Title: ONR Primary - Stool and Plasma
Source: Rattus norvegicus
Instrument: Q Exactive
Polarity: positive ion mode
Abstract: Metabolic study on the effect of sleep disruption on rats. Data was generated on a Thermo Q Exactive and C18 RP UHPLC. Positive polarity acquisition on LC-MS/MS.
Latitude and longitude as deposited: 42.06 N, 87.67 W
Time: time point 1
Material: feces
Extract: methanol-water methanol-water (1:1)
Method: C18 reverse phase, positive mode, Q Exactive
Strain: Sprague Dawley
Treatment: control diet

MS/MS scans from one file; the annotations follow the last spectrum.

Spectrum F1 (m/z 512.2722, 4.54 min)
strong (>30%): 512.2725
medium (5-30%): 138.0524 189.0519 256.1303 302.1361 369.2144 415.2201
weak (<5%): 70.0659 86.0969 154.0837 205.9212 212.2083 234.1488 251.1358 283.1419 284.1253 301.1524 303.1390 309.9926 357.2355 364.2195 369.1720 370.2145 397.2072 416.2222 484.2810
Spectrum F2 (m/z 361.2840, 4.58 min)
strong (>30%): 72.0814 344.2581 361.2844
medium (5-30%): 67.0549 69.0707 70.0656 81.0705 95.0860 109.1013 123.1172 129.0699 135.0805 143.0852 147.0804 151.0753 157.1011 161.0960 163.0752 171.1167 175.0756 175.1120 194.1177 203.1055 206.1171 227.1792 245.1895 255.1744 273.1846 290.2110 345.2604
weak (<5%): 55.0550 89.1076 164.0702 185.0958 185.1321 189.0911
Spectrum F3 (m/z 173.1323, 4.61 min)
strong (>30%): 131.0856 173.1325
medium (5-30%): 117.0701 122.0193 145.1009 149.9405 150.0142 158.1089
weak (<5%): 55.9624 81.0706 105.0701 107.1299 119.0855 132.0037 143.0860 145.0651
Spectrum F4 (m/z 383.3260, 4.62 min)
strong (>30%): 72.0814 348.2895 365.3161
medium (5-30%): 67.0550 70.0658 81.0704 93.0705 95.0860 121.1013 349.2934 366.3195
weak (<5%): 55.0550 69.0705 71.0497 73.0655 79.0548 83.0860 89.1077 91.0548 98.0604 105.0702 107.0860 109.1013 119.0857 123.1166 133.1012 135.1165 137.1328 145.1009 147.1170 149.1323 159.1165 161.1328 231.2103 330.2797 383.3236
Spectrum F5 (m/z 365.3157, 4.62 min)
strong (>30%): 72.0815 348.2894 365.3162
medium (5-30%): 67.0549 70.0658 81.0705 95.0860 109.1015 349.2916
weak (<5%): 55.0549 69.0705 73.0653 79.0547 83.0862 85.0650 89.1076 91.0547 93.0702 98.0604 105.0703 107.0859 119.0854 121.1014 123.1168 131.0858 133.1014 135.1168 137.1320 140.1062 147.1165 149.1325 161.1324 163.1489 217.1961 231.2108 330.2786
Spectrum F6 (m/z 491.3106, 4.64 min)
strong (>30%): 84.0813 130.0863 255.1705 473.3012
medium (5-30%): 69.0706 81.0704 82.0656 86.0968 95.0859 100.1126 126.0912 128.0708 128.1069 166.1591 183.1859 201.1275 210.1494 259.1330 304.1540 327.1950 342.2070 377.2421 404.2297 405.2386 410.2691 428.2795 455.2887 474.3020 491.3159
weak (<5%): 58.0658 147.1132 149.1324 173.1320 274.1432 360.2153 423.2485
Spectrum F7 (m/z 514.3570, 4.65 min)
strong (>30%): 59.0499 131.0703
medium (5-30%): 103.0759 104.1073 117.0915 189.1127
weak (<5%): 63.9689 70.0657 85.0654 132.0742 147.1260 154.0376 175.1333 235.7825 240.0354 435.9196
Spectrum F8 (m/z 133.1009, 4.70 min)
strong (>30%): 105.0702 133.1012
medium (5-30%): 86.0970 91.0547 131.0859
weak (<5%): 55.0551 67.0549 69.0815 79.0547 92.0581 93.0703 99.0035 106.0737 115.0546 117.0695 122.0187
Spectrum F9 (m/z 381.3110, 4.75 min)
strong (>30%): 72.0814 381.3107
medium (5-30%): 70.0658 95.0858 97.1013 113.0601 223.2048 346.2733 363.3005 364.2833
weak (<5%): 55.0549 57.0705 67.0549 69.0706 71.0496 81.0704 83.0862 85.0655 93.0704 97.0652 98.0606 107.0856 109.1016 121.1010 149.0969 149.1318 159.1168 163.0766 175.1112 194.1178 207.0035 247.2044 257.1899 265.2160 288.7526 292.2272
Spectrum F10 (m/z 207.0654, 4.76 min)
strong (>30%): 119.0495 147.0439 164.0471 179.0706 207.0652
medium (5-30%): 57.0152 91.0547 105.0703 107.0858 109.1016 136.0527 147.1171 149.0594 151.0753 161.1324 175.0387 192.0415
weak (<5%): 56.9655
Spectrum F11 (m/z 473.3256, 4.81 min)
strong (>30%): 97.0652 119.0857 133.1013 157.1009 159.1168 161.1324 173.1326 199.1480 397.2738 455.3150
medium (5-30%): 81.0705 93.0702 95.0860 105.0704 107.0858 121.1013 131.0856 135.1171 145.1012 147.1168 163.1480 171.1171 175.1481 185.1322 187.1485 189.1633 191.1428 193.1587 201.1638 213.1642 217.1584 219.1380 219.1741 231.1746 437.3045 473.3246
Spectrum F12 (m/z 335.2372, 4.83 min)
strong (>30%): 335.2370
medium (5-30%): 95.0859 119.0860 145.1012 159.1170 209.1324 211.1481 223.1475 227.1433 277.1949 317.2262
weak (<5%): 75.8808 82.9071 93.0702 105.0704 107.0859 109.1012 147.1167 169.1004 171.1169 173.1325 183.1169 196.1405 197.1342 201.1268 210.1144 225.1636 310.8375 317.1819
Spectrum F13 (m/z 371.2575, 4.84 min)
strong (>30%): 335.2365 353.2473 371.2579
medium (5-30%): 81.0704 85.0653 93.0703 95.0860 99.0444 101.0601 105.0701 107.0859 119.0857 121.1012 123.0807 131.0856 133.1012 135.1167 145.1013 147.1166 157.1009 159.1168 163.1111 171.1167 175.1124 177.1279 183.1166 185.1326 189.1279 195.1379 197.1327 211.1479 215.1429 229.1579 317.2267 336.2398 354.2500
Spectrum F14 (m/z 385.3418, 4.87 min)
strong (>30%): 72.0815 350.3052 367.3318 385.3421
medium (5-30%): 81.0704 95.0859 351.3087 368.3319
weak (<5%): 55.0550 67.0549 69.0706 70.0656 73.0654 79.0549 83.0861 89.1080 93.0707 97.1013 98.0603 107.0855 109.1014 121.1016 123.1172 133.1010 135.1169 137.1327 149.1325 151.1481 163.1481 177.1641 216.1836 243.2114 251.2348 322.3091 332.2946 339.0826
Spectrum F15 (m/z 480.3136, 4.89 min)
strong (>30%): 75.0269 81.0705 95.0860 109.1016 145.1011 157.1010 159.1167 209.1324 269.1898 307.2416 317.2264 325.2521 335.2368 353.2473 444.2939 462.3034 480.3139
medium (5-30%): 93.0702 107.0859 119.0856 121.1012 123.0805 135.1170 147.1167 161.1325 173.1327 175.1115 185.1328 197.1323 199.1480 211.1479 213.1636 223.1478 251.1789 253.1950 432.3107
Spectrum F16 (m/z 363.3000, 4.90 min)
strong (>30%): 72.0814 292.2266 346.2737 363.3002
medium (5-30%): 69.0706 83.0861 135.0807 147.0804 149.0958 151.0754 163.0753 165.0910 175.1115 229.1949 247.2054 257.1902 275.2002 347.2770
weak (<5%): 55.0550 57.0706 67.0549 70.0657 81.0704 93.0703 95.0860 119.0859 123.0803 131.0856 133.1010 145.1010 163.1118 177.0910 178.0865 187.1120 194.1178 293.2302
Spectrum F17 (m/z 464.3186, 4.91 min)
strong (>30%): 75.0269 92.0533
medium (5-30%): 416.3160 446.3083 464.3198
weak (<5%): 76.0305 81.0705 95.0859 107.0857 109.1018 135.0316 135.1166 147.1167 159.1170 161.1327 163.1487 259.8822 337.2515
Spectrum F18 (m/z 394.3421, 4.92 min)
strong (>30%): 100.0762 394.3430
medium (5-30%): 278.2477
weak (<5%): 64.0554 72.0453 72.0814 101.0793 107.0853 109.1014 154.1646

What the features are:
F1 (512.2722): C26H39N3NaO6+; most likely C26H39N3O6 as [M+Na]+. No structure assigned.
F2 (361.2840): C22H37N2O2+; most likely C22H36N2O2 as [M+H]+. No structure assigned. Estimated probability 0.73.
F3 (173.1323): The ion is C13H17+. Estimated probability 0.95.
Chance of each structure for C13H18O [M+H-H2O]+: 1,4,4-trimethyl-2,3-dihydronaphthalen-1-ol, CC1(C)CCC(C)(O)c2ccccc21 (8%) | 2-(5,6,7,8-tetrahydronaphthalen-2-yl)propan-2-ol, CC(C)(O)c1ccc2c(c1)CCCC2 (4%) | 2-(5,6,7,8-tetrahydronaphthalen-1-yl)propan-2-ol, CC(C)(O)c1cccc2c1CCCC2 (3%) | something else (85%)
F4 (383.3260): Main product ions: 365.3161 C22H41N2O2+, 348.2895 C22H38NO2+, 95.0860 C7H11+, 81.0704 C6H9+, 72.0814 C4H10N+, 70.0658 C4H8N+. C22H43N2O3+; most likely C22H42N2O3 as [M+H]+. No structure assigned. Estimated probability 0.97.
F5 (365.3157): Assigned ions: 348.2894 C22H38NO2+, 95.0860 C7H11+, 81.0705 C6H9+, 72.0815 C4H10N+, 70.0658 C4H8N+, 67.0549 C5H7+. The ion is C22H41N2O2+. Estimated probability 0.99.
F6 (491.3106): Main product ions: 473.3012 C27H41N2O5+, 255.1705 C13H23N2O3+, 130.0863 C6H12NO2+, 84.0813 C5H10N+. Best ion formula, uncertain: C27H43N2O6+. Estimated probability 0.77.
F7 (514.3570): C24H52NO10+; most likely C24H48O10 as [M+NH4]+. No structure assigned.
Chance of each structure for C24H48O10 [M+NH4]+: CC(O)COC(C)COC(C)COC(C)COC(C)COC(C)COC(C)COC(C)C(=O)O (in silico) (16%) | CC(O)COC(C)COC(C)COC(C)C(=O)OC(C)COC(C)COC(C)COC(C)CO (8%) | CC(O)COC(C)COC(C)COC(C)COC(C)COC(C)COC(C)COCCC(=O)O (4%) | something else (72%)
F8 (133.1009): Main product ions: 105.0702 C8H9+, 91.0547 C7H7+, 79.0547 C6H7+, 55.0551 C4H7+. The ion is C10H13+. Estimated probability 1.00.
F9 (381.3110): The ion is C22H41N2O3+. Estimated probability 0.99.
F10 (207.0654): The ion is C11H11O4+. Estimated probability 1.00.
F11 (473.3256): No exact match. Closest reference: Asiatic Acid, CC1CCC2(C(=O)O)CCC3(C)C(=CCC4C5(C)CC(O)C(O)C(C)(CO)C5CCC43C)C2C1C ([M+H-H2O]+ 471.3469), shifted by +1.9793 (+O -CH2). That gives C29H45O5+. Treat the relationship as a lead only.
F12 (335.2372): The ion is C24H31O+. Possibly formed in the source. Estimated probability 0.93.
F13 (371.2575): The ion is C24H35O3+. Estimated probability 1.00.
F14 (385.3418): Peaks explained: 367.3318 C22H43N2O2+, 350.3052 C22H40NO2+, 121.1016 C9H13+, 95.0859 C7H11+, 81.0704 C6H9+, 72.0815 C4H10N+. C22H45N2O3+; most likely C22H44N2O3 as [M+H]+. No structure assigned. Estimated probability 0.98.
F15 (480.3136): The ion is C27H46NO4S+. Likely class: Steroids and steroid derivatives.
F16 (363.3000): C22H39N2O2+; most likely C22H38N2O2 as [M+H]+. No structure assigned.
F17 (464.3186): Fragment formulas: 92.0533 C3H10NS+, 75.0269 C3H7S+. The ion is C27H46NO3S+. Estimated probability 0.96.
F18 (394.3421): Assigned ions: 278.2477 C18H32NO+, 100.0762 C5H10NO+. C23H44N3O2+; most likely C23H43N3O2 as [M+H]+. No structure assigned. Estimated probability 0.97.
Chance of each structure for C23H43N3O2 [M+H]+: CCCCCC=CCC=CCCCC(=O)NCCCCNCCCNC(C)=O (in silico) (15%) | something else (85%)
